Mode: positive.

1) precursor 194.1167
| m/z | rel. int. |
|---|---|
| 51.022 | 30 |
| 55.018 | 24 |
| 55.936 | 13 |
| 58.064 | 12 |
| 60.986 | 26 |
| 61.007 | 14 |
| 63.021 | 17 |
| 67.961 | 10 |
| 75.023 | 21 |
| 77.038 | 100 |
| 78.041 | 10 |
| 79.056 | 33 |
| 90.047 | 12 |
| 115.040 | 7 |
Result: Composition C11H16NO2+; not identified further. Confidence 0.96. tR 0.3 min.
Peak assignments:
- 51.022 C4H3+
- 55.018 C3H3O+
- 58.064 C3H8N+
- 63.021 C5H3+
- 77.038 C6H5+

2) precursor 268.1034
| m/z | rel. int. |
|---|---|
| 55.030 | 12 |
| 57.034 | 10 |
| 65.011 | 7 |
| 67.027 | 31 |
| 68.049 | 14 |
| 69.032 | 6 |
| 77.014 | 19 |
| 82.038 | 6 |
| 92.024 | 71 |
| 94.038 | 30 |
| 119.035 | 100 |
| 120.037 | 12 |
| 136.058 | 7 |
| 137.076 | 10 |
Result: Formula C10H13N5O4, ion [M+H]+. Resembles Adenosine (Nc1ncnc2c1ncn2C1OC(CO)C(O)C1O) but not peak for peak; possibly an isomer. tR 0.4 min.
Peak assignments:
- 55.030 C2H3N2+
- 67.027 C3H3N2+
- 92.024 C4H2N3+

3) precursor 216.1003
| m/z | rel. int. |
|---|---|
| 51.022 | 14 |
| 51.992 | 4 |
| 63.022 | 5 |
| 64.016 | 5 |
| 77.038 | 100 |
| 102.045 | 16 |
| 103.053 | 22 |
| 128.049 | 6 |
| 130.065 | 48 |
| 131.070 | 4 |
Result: Likely formula C13H13NO2 ([M+H]+, ion C13H14NO2+). Confidence 0.72. tR 0.8 min.
Ranked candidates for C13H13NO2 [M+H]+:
- prop-2-enyl 2-(1H-indol-3-yl)acetate, C=CCOC(=O)Cc1c[nH]c2ccccc12 (0.10)
- other (0.90)
Peak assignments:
- 51.022 C4H3+
- 63.022 C5H3+
- 77.038 C6H5+
- 103.053 C8H7+
- 128.049 C9H6N+ (loss of C4H8O2)
- 130.065 C9H8N+ (loss of C4H6O2)

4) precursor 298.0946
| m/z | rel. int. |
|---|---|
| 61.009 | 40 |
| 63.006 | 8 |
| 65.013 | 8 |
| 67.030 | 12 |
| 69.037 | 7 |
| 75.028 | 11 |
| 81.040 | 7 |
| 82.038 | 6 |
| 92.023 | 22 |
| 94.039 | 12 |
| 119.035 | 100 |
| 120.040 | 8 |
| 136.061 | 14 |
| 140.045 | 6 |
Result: [M+H]+ of C11H15N5O3S. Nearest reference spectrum 5'-methylthioadenosine, n1(C2OC(CSC)C(O)C2O)cnc2c(N)ncnc21; the fit is partial, so an isomer is as likely. tR 0.8 min.
Peak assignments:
- 61.009 C2H5S+
- 65.013 C3HN2+
- 67.030 C3H3N2+
- 82.038 C3H4N3+
- 92.023 C4H2N3+
- 94.039 C4H4N3+
- 119.035 C5H3N4+
- 136.061 C5H6N5+

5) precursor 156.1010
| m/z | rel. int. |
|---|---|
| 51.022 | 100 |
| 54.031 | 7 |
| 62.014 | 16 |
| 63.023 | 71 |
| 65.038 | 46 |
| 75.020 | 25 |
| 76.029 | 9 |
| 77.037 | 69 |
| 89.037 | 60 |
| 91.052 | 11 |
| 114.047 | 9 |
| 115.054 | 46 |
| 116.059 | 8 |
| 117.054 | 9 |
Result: Composition C8H14NO2+; not identified further. Confidence 0.95. tR 1.0 min.
Peak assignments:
- 51.022 C4H3+
- 63.023 C5H3+ (loss of C3H11NO2)
- 65.038 C5H5+ (loss of C3H9NO2)
- 77.037 C6H5+ (loss of C2H9NO2)
- 89.037 C7H5+ (loss of CH9NO2)

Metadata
Organism: Antarctic bacteria
Instrument: Agilent QTOF
Medium: IMA
Dataset: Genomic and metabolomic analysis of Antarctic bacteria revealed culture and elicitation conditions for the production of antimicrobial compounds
Keywords: Metabolome, Antarctic, Bacteria
Repository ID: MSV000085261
